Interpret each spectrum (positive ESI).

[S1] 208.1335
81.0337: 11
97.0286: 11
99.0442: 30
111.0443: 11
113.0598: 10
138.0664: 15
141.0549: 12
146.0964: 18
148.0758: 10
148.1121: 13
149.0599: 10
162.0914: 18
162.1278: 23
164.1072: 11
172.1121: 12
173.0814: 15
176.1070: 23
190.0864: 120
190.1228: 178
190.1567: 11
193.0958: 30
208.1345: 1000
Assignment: Composition C12H18NO2+; not identified further. RT 0.7 min.
Peaks: 81.0337 C5H5O+ (C7H13NO lost); 97.0286 C5H5O2+ (C7H13N lost); 99.0442 C5H7O2+ (C7H11N lost); 111.0443 C6H7O2+ (C6H11N lost); 113.0598 C6H9O2+ (C6H9N lost); 146.0964 C10H12N+ (C2H6O2 lost); 148.0758 C9H10NO+ (C3H8O lost); 148.1121 C10H14N+ (C2H4O2 lost); 149.0599 C9H9O2+ (C3H9N lost); 162.0914 C10H12NO+ (C2H6O lost); 162.1278 C11H16N+ (CH2O2 lost); 164.1072 C10H14NO+ (C2H4O lost); 172.1121 C12H14N+ (2 H2O lost); 176.1070 C11H14NO+ (CH4O lost); 190.1228 C12H16NO+ (H2O lost); 208.1345 C12H18NO2+ precursor

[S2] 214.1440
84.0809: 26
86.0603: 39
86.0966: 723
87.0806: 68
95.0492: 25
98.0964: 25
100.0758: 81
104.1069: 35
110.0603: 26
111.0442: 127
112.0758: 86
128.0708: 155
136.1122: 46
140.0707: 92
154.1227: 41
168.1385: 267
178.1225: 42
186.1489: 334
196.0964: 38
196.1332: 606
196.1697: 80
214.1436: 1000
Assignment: Composition C11H20NO3+; not identified further. RT 0.7 min.
Peaks: 86.0603 C4H8NO+ (C7H12O2 lost); 86.0966 C5H12N+ (C6H8O3 lost); 87.0806 C5H11O+ (C6H9NO2 lost); 100.0758 C5H10NO+ (C6H10O2 lost); 104.1069 C5H14NO+ (C6H6O2 lost); 111.0442 C6H7O2+ (C5H13NO lost); 112.0758 C6H10NO+ (C5H10O2 lost); 128.0708 C6H10NO2+ (C5H10O lost); 136.1122 C9H14N+ (C2H6O3 lost); 140.0707 C7H10NO2+ (C4H10O lost); 154.1227 C9H16NO+ (C2H4O2 lost); 168.1385 C10H18NO+ (CH2O2 lost); 178.1225 C11H16NO+ (2 H2O lost); 186.1489 C10H20NO2+ (CO lost); 196.1332 C11H18NO2+ (H2O lost); 214.1436 C11H20NO3+ precursor

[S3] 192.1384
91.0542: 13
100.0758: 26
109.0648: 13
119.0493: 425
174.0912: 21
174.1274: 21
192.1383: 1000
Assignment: Composition C12H18NO+; not identified further. Class: Benzene and substituted derivatives. RT 0.7 min.
Peaks: 100.0758 C5H10NO+ (C7H8 lost); 119.0493 C8H7O+ (C4H11N lost); 174.1274 C12H16N+ (H2O lost); 192.1383 C12H18NO+ precursor

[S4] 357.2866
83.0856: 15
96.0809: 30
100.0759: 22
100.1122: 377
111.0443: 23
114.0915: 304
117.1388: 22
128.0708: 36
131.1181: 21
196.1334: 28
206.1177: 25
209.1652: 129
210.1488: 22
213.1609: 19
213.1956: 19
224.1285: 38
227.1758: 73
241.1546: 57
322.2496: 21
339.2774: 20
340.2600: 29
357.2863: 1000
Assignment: C18H37N4O3+; most likely C18H36N4O3 as [M+H]+. No structure assigned. RT 0.7 min.
Peaks: 83.0856 C6H11+; 96.0809 C6H10N+; 100.0759 C5H10NO+; 100.1122 C6H14N+; 111.0443 C6H7O2+; 114.0915 C6H12NO+; 117.1388 C6H17N2+; 128.0708 C6H10NO2+; 131.1181 C6H15N2O+; 196.1334 C11H18NO2+ (C7H19N3O lost); 209.1652 C12H21N2O+ (C6H16N2O2 lost); 210.1488 C12H20NO2+ (C6H17N3O lost); 213.1609 C11H21N2O2+ (C7H16N2O lost); 213.1956 C12H25N2O+ (C6H12N2O2 lost); 227.1758 C12H23N2O2+ (C6H14N2O lost); 241.1546 C12H21N2O3+ (C6H16N2 lost); 322.2496 C18H32N3O2+ (H2O + NH3 lost); 340.2600 C18H34N3O3+ (NH3 lost); 357.2863 C18H37N4O3+ precursor

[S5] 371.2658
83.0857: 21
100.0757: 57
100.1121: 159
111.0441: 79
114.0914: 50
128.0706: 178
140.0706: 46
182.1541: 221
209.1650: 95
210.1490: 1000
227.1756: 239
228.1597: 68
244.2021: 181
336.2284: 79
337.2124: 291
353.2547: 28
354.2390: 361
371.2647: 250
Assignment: Composition C18H35N4O4+; not identified further. RT 0.7 min.
Peaks: 100.0757 C5H10NO+; 100.1121 C6H14N+; 111.0441 C6H7O2+; 114.0914 C6H12NO+; 128.0706 C6H10NO2+; 140.0706 C7H10NO2+; 182.1541 C11H20NO+ (C7H15N3O3 lost); 209.1650 C12H21N2O+ (C6H14N2O3 lost); 210.1490 C12H20NO2+ (C6H15N3O2 lost); 227.1756 C12H23N2O2+ (C6H12N2O2 lost); 228.1597 C12H22NO3+ (C6H13N3O lost); 244.2021 C12H26N3O2+ (C6H9NO2 lost); 336.2284 C18H30N3O3+ (H2O + NH3 lost); 354.2390 C18H32N3O4+ (NH3 lost); 371.2647 C18H35N4O4+ precursor

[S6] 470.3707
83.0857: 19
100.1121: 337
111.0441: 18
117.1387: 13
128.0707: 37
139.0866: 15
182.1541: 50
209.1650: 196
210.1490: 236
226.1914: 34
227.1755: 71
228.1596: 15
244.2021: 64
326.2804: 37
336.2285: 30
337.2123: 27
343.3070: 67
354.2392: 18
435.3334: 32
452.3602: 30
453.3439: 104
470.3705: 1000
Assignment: C24H48N5O4+; most likely C24H47N5O4 as [M+H]+. No structure assigned. RT 0.7 min.
Peaks: 83.0857 C6H11+; 100.1121 C6H14N+; 111.0441 C6H7O2+; 128.0707 C6H10NO2+; 139.0866 C7H11N2O+; 182.1541 C11H20NO+; 209.1650 C12H21N2O+; 210.1490 C12H20NO2+; 226.1914 C12H24N3O+; 227.1755 C12H23N2O2+; 228.1596 C12H22NO3+; 244.2021 C12H26N3O2+; 326.2804 C18H36N3O2+ (C6H12N2O2 lost); 343.3070 C18H39N4O2+ (C6H9NO2 lost); 354.2392 C18H32N3O4+ (C6H16N2 lost); 435.3334 C24H43N4O3+ (H2O + NH3 lost); 452.3602 C24H46N5O3+ (H2O lost); 453.3439 C24H45N4O4+ (NH3 lost); 470.3705 C24H48N5O4+ precursor

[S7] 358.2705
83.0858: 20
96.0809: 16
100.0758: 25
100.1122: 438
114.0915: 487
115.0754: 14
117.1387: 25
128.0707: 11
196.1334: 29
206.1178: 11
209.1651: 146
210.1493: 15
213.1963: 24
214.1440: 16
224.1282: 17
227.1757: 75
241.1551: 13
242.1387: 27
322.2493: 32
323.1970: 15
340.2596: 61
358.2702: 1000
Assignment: C18H36N3O4+; most likely C18H35N3O4 as [M+H]+. No structure assigned. Class: Fatty Acyls. RT 0.7 min.
Peaks: 83.0858 C6H11+; 100.0758 C5H10NO+; 100.1122 C6H14N+; 114.0915 C6H12NO+; 117.1387 C6H17N2+; 196.1334 C11H18NO2+ (C7H18N2O2 lost); 209.1651 C12H21N2O+ (C6H15NO3 lost); 213.1963 C12H25N2O+ (C6H11NO3 lost); 227.1757 C12H23N2O2+ (C6H13NO2 lost); 242.1387 C12H20NO4+ (C6H16N2 lost); 322.2493 C18H32N3O2+ (2 H2O lost); 340.2596 C18H34N3O3+ (H2O lost); 358.2702 C18H36N3O4+ precursor
Candidates for C18H35N3O4 [M+H]+, with the chance of each: 0.06 6-[6-(6-aminohexanoylamino)hexanoylamino]hexanoic acid, NCCCCCC(=O)NCCCCCC(=O)NCCCCCC(=O)O; 0.05 NCCCCCCNC(=O)CCCCC(=O)NCCCCCC(=O)O (in silico); 0.89 none of these

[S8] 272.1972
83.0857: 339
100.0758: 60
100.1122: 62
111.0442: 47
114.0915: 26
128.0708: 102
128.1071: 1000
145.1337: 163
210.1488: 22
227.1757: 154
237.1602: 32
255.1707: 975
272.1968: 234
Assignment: Composition C13H26N3O3+; not identified further. Class: Carboxylic acids and derivatives. RT 0.7 min.
Peaks: 83.0857 C6H11+ (C7H15N3O3 lost); 100.0758 C5H10NO+ (C8H16N2O2 lost); 100.1122 C6H14N+ (C7H12N2O3 lost); 111.0442 C6H7O2+ (C7H19N3O lost); 128.0708 C6H10NO2+ (C7H16N2O lost); 128.1071 C7H14NO+ (C6H12N2O2 lost); 145.1337 C7H17N2O+ (C6H9NO2 lost); 227.1757 C12H23N2O2+ (CH3NO lost); 255.1707 C13H23N2O3+ (NH3 lost); 272.1968 C13H26N3O3+ precursor

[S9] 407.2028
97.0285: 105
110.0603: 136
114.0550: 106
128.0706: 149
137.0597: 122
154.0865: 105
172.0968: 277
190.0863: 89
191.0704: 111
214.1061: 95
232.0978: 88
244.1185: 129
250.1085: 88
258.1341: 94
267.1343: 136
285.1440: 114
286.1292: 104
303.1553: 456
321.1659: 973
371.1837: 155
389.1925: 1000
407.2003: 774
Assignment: Formula only (level 4): C17H30N2O9, [M+H]+. RT 0.8 min.
Peaks: 97.0285 C5H5O2+; 110.0603 C6H8NO+; 114.0550 C5H8NO2+; 128.0706 C6H10NO2+; 137.0597 C8H9O2+; 154.0865 C8H12NO2+; 172.0968 C8H14NO3+; 190.0863 C11H12NO2+; 191.0704 C11H11O3+; 244.1185 C11H18NO5+ (C6H13NO4 lost); 258.1341 C12H20NO5+ (C5H11NO4 lost); 285.1440 C13H21N2O5+ (C4H10O4 lost); 286.1292 C13H20NO6+ (C4H11NO3 lost); 303.1553 C13H23N2O6+ (C4H8O3 lost); 321.1659 C13H25N2O7+ (C4H6O2 lost); 389.1925 C17H29N2O8+ (H2O lost); 407.2003 C17H31N2O9+ precursor

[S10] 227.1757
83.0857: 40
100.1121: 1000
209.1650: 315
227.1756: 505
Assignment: Composition C12H23N2O2+; not identified further. RT 0.8 min.
Peaks: 100.1121 C6H14N+ (C6H9NO2 lost); 209.1650 C12H21N2O+ (H2O lost); 227.1756 C12H23N2O2+ precursor

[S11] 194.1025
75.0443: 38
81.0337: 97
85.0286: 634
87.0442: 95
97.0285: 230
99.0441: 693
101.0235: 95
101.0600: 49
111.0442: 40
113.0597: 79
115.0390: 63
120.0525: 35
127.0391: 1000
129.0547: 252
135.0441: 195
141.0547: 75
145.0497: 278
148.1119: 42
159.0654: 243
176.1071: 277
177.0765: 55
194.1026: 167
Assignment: C7H16NO5+; most likely C7H12O5 as [M+NH4]+. No structure assigned. RT 0.8 min.
Peaks: 81.0337 C5H5O+ (C2H11NO4 lost); 85.0286 C4H5O2+ (C3H11NO3 lost); 87.0442 C4H7O2+ (C3H9NO3 lost); 97.0285 C5H5O2+ (C2H11NO3 lost); 99.0441 C5H7O2+ (C2H9NO3 lost); 101.0235 C4H5O3+ (C3H11NO2 lost); 101.0600 C5H9O2+ (C2H7NO3 lost); 111.0442 C6H7O2+ (CH9NO3 lost); 113.0597 C6H9O2+ (CH7NO3 lost); 115.0390 C5H7O3+ (C2H9NO2 lost); 127.0391 C6H7O3+ (CH9NO2 lost); 129.0547 C6H9O3+ (CH7NO2 lost); 141.0547 C7H9O3+ (2 H2O + NH3 lost); 145.0497 C6H9O4+ (CH7NO lost); 159.0654 C7H11O4+ (H2O + NH3 lost); 177.0765 C7H13O5+ (NH3 lost); 194.1026 C7H16NO5+ precursor

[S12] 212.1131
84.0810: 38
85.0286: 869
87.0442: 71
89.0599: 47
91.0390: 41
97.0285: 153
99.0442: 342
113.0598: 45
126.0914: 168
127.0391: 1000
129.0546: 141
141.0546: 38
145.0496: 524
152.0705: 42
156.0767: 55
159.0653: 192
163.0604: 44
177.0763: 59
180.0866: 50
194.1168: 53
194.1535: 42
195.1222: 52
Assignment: C7H18NO6+; most likely C7H14O6 as [M+NH4]+. No structure assigned. RT 0.8 min.
Peaks: 85.0286 C4H5O2+ (C3H13NO4 lost); 87.0442 C4H7O2+ (C3H11NO4 lost); 89.0599 C4H9O2+ (C3H9NO4 lost); 91.0390 C3H7O3+ (C4H11NO3 lost); 97.0285 C5H5O2+ (C2H13NO4 lost); 99.0442 C5H7O2+ (C2H11NO4 lost); 113.0598 C6H9O2+ (CH9NO4 lost); 127.0391 C6H7O3+ (CH11NO3 lost); 129.0546 C6H9O3+ (CH9NO3 lost); 145.0496 C6H9O4+ (CH9NO2 lost); 159.0653 C7H11O4+ (2 H2O + NH3 lost); 163.0604 C6H11O5+ (CH7NO lost); 177.0763 C7H13O5+ (H2O + NH3 lost); 180.0866 C6H14NO5+ (CH4O lost)

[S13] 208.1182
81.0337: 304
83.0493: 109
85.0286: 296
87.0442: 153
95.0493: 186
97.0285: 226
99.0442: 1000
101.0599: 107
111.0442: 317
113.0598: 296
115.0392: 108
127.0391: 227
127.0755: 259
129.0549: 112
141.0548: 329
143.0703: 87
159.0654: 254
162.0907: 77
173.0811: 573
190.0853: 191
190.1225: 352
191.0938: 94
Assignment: C8H18NO5+; most likely C8H14O5 as [M+NH4]+. No structure assigned. RT 0.9 min.
Peaks: 81.0337 C5H5O+ (C3H13NO4 lost); 83.0493 C5H7O+ (C3H11NO4 lost); 85.0286 C4H5O2+ (C4H13NO3 lost); 87.0442 C4H7O2+ (C4H11NO3 lost); 95.0493 C6H7O+ (C2H11NO4 lost); 97.0285 C5H5O2+ (C3H13NO3 lost); 99.0442 C5H7O2+ (C3H11NO3 lost); 101.0599 C5H9O2+ (C3H9NO3 lost); 111.0442 C6H7O2+ (C2H11NO3 lost); 113.0598 C6H9O2+ (C2H9NO3 lost); 115.0392 C5H7O3+ (C3H11NO2 lost); 127.0391 C6H7O3+ (C2H11NO2 lost); 127.0755 C7H11O2+ (CH7NO3 lost); 129.0549 C6H9O3+ (C2H9NO2 lost); 141.0548 C7H9O3+ (CH9NO2 lost); 143.0703 C7H11O3+ (CH7NO2 lost); 159.0654 C7H11O4+ (CH7NO lost); 173.0811 C8H13O4+ (H2O + NH3 lost)

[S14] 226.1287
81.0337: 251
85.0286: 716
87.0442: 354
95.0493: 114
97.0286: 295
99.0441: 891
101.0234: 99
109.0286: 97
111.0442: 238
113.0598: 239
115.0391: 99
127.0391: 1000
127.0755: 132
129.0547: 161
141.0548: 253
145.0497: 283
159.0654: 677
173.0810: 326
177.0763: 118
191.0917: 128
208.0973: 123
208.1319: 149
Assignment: C8H20NO6+; most likely C8H16O6 as [M+NH4]+. No structure assigned. RT 0.9 min.
Peaks: 81.0337 C5H5O+ (C3H15NO5 lost); 85.0286 C4H5O2+ (C4H15NO4 lost); 87.0442 C4H7O2+ (C4H13NO4 lost); 95.0493 C6H7O+ (C2H13NO5 lost); 97.0286 C5H5O2+ (C3H15NO4 lost); 99.0441 C5H7O2+ (C3H13NO4 lost); 101.0234 C4H5O3+ (C4H15NO3 lost); 109.0286 C6H5O2+ (C2H15NO4 lost); 111.0442 C6H7O2+ (C2H13NO4 lost); 113.0598 C6H9O2+ (C2H11NO4 lost); 115.0391 C5H7O3+ (C3H13NO3 lost); 127.0391 C6H7O3+ (C2H13NO3 lost); 127.0755 C7H11O2+ (CH9NO4 lost); 129.0547 C6H9O3+ (C2H11NO3 lost); 141.0548 C7H9O3+ (CH11NO3 lost); 145.0497 C6H9O4+ (C2H11NO2 lost); 159.0654 C7H11O4+ (CH9NO2 lost); 173.0810 C8H13O4+ (2 H2O + NH3 lost); 177.0763 C7H13O5+ (CH7NO lost); 191.0917 C8H15O5+ (H2O + NH3 lost)

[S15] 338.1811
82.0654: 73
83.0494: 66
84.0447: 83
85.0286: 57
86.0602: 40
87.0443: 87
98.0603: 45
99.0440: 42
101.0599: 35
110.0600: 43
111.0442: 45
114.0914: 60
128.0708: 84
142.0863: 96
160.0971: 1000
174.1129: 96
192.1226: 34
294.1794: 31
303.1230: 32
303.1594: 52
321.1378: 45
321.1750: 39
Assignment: Composition C14H28NO8+; not identified further. RT 0.9 min.
Peaks: 82.0654 C5H8N+; 83.0494 C5H7O+; 84.0447 C4H6NO+; 85.0286 C4H5O2+; 87.0443 C4H7O2+; 98.0603 C5H8NO+; 99.0440 C5H7O2+; 110.0600 C6H8NO+; 111.0442 C6H7O2+; 114.0914 C6H12NO+; 128.0708 C6H10NO2+; 142.0863 C7H12NO2+ (C7H16O6 lost); 160.0971 C7H14NO3+ (C7H14O5 lost); 174.1129 C8H16NO3+ (C6H12O5 lost)

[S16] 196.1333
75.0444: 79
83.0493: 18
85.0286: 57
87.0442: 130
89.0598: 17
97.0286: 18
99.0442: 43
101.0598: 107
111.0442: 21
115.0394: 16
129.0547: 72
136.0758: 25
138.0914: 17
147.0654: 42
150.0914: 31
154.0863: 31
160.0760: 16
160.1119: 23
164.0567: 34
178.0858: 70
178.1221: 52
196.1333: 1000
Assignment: Composition C11H18NO2+; not identified further. Possibly formed in the source. RT 1.0 min.
Peaks: 75.0444 C3H7O2+ (C8H11N lost); 83.0493 C5H7O+ (C6H11NO lost); 85.0286 C4H5O2+ (C7H13N lost); 87.0442 C4H7O2+ (C7H11N lost); 97.0286 C5H5O2+ (C6H13N lost); 99.0442 C5H7O2+ (C6H11N lost); 101.0598 C5H9O2+ (C6H9N lost); 111.0442 C6H7O2+ (C5H11N lost); 136.0758 C8H10NO+ (C3H8O lost); 138.0914 C8H12NO+ (C3H6O lost); 150.0914 C9H12NO+ (C2H6O lost); 154.0863 C8H12NO2+ (C3H6 lost); 160.1119 C11H14N+ (2 H2O lost); 178.1221 C11H16NO+ (H2O lost); 196.1333 C11H18NO2+ precursor

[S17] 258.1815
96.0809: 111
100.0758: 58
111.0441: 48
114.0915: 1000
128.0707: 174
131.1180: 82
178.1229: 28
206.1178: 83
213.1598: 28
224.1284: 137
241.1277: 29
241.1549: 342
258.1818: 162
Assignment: C12H24N3O3+; most likely C12H23N3O3 as [M+H]+. No structure assigned. RT 1.0 min.
Peaks: 96.0809 C6H10N+ (C6H14N2O3 lost); 100.0758 C5H10NO+ (C7H14N2O2 lost); 111.0441 C6H7O2+ (C6H17N3O lost); 114.0915 C6H12NO+ (C6H12N2O2 lost); 128.0707 C6H10NO2+ (C6H14N2O lost); 131.1180 C6H15N2O+ (C6H9NO2 lost); 241.1549 C12H21N2O3+ (NH3 lost); 258.1818 C12H24N3O3+ precursor
Candidates for C12H23N3O3 [M+H]+, with the chance of each: 0.18 NC(=O)CCCCCNC(=O)CCCCC(N)=O (in silico); 0.82 none of these

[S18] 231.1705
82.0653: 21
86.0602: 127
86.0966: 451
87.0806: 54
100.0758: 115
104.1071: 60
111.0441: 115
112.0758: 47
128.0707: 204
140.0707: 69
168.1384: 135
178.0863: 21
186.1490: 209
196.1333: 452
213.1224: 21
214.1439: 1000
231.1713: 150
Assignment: C11H23N2O3+; most likely C11H22N2O3 as [M+H]+. No structure assigned. Class: Fatty Acyls. RT 1.0 min.
Peaks: 86.0602 C4H8NO+ (C7H15NO2 lost); 86.0966 C5H12N+ (C6H11NO3 lost); 87.0806 C5H11O+ (C6H12N2O2 lost); 100.0758 C5H10NO+ (C6H13NO2 lost); 104.1071 C5H14NO+ (C6H9NO2 lost); 111.0441 C6H7O2+ (C5H16N2O lost); 112.0758 C6H10NO+ (C5H13NO2 lost); 128.0707 C6H10NO2+ (C5H13NO lost); 168.1384 C10H18NO+ (CH5NO2 lost); 186.1490 C10H20NO2+ (CH3NO lost); 196.1333 C11H18NO2+ (H2O + NH3 lost); 214.1439 C11H20NO3+ (NH3 lost); 231.1713 C11H23N2O3+ precursor
Candidates for C11H22N2O3 [M+H]+, with the chance of each: 0.14 NC(=O)CCCCC(=O)NCCCCCO (in silico); 0.86 none of these

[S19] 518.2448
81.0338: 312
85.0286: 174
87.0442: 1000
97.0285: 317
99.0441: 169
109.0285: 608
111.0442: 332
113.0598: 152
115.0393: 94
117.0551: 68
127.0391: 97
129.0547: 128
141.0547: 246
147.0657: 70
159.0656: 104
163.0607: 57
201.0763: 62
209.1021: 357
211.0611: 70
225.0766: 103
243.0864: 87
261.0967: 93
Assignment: C20H40NO14+; most likely C20H36O14 as [M+NH4]+. No structure assigned. RT 1.0 min.
Peaks: 81.0338 C5H5O+; 85.0286 C4H5O2+; 87.0442 C4H7O2+; 97.0285 C5H5O2+; 99.0441 C5H7O2+; 109.0285 C6H5O2+; 111.0442 C6H7O2+; 113.0598 C6H9O2+; 115.0393 C5H7O3+; 117.0551 C5H9O3+; 127.0391 C6H7O3+; 129.0547 C6H9O3+; 141.0547 C7H9O3+; 147.0657 C6H11O4+; 159.0656 C7H11O4+; 163.0607 C6H11O5+; 201.0763 C9H13O5+; 209.1021 C8H17O6+; 211.0611 C10H11O5+; 225.0766 C11H13O5+; 243.0864 C11H15O6+; 261.0967 C11H17O7+

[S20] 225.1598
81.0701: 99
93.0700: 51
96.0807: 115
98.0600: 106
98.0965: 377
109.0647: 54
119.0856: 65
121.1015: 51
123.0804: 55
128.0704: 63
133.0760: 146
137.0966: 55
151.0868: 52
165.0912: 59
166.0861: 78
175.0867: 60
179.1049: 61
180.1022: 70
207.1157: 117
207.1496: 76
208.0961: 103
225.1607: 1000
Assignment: Composition C12H21N2O2+; not identified further. RT 1.1 min.
Peaks: 81.0701 C6H9+ (C6H12N2O2 lost); 93.0700 C7H9+ (C5H12N2O2 lost); 96.0807 C6H10N+ (C6H11NO2 lost); 98.0600 C5H8NO+ (C7H13NO lost); 98.0965 C6H12N+ (C6H9NO2 lost); 109.0647 C7H9O+ (C5H12N2O lost); 119.0856 C9H11+ (C3H10N2O2 lost); 121.1015 C9H13+ (C3H8N2O2 lost); 123.0804 C8H11O+ (C4H10N2O lost); 128.0704 C6H10NO2+ (C6H11N lost); 137.0966 C9H13O+ (C3H8N2O lost); 151.0868 C8H11N2O+ (C4H10O lost); 165.0912 C10H13O2+ (C2H8N2 lost); 166.0861 C9H12NO2+ (C3H9N lost); 180.1022 C10H14NO2+ (C2H7N lost); 207.1496 C12H19N2O+ (H2O lost); 225.1607 C12H21N2O2+ precursor

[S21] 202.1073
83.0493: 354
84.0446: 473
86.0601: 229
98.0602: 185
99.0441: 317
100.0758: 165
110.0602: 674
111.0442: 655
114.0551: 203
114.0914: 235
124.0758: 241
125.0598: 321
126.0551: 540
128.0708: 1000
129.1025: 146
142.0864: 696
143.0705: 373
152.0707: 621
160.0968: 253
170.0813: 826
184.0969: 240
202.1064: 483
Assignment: Composition C9H16NO4+; not identified further. RT 1.1 min.
Peaks: 83.0493 C5H7O+ (C4H9NO3 lost); 84.0446 C4H6NO+ (C5H10O3 lost); 86.0601 C4H8NO+ (C5H8O3 lost); 98.0602 C5H8NO+ (C4H8O3 lost); 99.0441 C5H7O2+ (C4H9NO2 lost); 100.0758 C5H10NO+ (C4H6O3 lost); 110.0602 C6H8NO+ (C3H8O3 lost); 111.0442 C6H7O2+ (C3H9NO2 lost); 114.0551 C5H8NO2+ (C4H8O2 lost); 114.0914 C6H12NO+ (C3H4O3 lost); 124.0758 C7H10NO+ (C2H6O3 lost); 125.0598 C7H9O2+ (C2H7NO2 lost); 126.0551 C6H8NO2+ (C3H8O2 lost); 128.0708 C6H10NO2+ (C3H6O2 lost); 142.0864 C7H12NO2+ (C2H4O2 lost); 143.0705 C7H11O3+ (C2H5NO lost); 152.0707 C8H10NO2+ (CH6O2 lost); 160.0968 C7H14NO3+ (C2H2O lost); 170.0813 C8H12NO3+ (CH4O lost); 184.0969 C9H14NO3+ (H2O lost); 202.1064 C9H16NO4+ precursor

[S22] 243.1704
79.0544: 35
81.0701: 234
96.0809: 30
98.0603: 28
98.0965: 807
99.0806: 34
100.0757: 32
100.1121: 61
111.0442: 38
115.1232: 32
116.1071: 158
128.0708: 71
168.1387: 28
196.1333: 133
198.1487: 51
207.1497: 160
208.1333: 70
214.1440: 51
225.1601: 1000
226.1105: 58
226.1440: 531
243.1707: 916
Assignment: Composition C12H23N2O3+; not identified further. RT 1.2 min.
Peaks: 81.0701 C6H9+ (C6H14N2O3 lost); 98.0965 C6H12N+ (C6H11NO3 lost); 100.1121 C6H14N+ (C6H9NO3 lost); 116.1071 C6H14NO+ (C6H9NO2 lost); 128.0708 C6H10NO2+ (C6H13NO lost); 196.1333 C11H18NO2+ (CH5NO lost); 198.1487 C11H20NO2+ (CH3NO lost); 207.1497 C12H19N2O+ (2 H2O lost); 208.1333 C12H18NO2+ (H2O + NH3 lost); 214.1440 C11H20NO3+ (CH3N lost); 225.1601 C12H21N2O2+ (H2O lost); 226.1440 C12H20NO3+ (NH3 lost); 243.1707 C12H23N2O3+ precursor

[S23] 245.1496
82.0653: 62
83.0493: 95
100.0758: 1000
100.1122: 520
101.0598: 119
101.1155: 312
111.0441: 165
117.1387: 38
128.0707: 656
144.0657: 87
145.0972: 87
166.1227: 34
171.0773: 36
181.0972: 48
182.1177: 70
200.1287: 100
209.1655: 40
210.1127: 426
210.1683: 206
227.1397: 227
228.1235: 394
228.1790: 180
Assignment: Composition C11H21N2O4+; not identified further. RT 1.2 min.
Peaks: 82.0653 C5H8N+ (C6H13NO4 lost); 83.0493 C5H7O+ (C6H14N2O3 lost); 100.0758 C5H10NO+ (C6H11NO3 lost); 100.1122 C6H14N+ (C5H7NO4 lost); 101.0598 C5H9O2+ (C6H12N2O2 lost); 111.0441 C6H7O2+ (C5H14N2O2 lost); 128.0707 C6H10NO2+ (C5H11NO2 lost); 144.0657 C6H10NO3+ (C5H11NO lost); 145.0972 C6H13N2O2+ (C5H8O2 lost); 181.0972 C9H13N2O2+ (C2H8O2 lost); 182.1177 C10H16NO2+ (CH5NO2 lost); 200.1287 C10H18NO3+ (CH3NO lost); 210.1127 C11H16NO3+ (H2O + NH3 lost); 227.1397 C11H19N2O3+ (H2O lost); 228.1235 C11H18NO4+ (NH3 lost)

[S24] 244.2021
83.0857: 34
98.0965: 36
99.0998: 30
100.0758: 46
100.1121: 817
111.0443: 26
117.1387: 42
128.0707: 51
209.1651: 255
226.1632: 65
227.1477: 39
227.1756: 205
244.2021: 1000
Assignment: Composition C12H26N3O2+; not identified further. RT 1.2 min.
Peaks: 83.0857 C6H11+ (C6H15N3O2 lost); 98.0965 C6H12N+ (C6H14N2O2 lost); 100.0758 C5H10NO+ (C7H16N2O lost); 100.1121 C6H14N+ (C6H12N2O2 lost); 117.1387 C6H17N2+ (C6H9NO2 lost); 128.0707 C6H10NO2+ (C6H16N2 lost); 209.1651 C12H21N2O+ (H2O + NH3 lost); 227.1756 C12H23N2O2+ (NH3 lost); 244.2021 C12H26N3O2+ precursor

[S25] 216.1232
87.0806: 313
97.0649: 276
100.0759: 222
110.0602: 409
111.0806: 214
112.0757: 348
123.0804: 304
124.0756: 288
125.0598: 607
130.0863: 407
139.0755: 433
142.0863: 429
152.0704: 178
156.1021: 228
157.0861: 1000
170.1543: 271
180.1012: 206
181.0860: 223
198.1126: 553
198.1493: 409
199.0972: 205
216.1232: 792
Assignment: Composition C10H18NO4+; not identified further. RT 1.3 min.
Peaks: 87.0806 C5H11O+ (C5H7NO3 lost); 97.0649 C6H9O+ (C4H9NO3 lost); 100.0759 C5H10NO+ (C5H8O3 lost); 110.0602 C6H8NO+ (C4H10O3 lost); 111.0806 C7H11O+ (C3H7NO3 lost); 112.0757 C6H10NO+ (C4H8O3 lost); 123.0804 C8H11O+ (C2H7NO3 lost); 124.0756 C7H10NO+ (C3H8O3 lost); 125.0598 C7H9O2+ (C3H9NO2 lost); 130.0863 C6H12NO2+ (C4H6O2 lost); 139.0755 C8H11O2+ (C2H7NO2 lost); 142.0863 C7H12NO2+ (C3H6O2 lost); 152.0704 C8H10NO2+ (C2H8O2 lost); 156.1021 C8H14NO2+ (C2H4O2 lost); 157.0861 C8H13O3+ (C2H5NO lost); 180.1012 C10H14NO2+ (2 H2O lost); 181.0860 C10H13O3+ (H2O + NH3 lost); 198.1126 C10H16NO3+ (H2O lost); 199.0972 C10H15O4+ (NH3 lost); 216.1232 C10H18NO4+ precursor

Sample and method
Source given for the study: environmental samples
Instrument: Q Exactive
Study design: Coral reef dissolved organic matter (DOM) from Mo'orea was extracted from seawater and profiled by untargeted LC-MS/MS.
Method: Q Exactive LC-MS/MS, PPL extract
Setting: coral reef, Mo'orea
Material: seawater DOM (PPL extract)
Project: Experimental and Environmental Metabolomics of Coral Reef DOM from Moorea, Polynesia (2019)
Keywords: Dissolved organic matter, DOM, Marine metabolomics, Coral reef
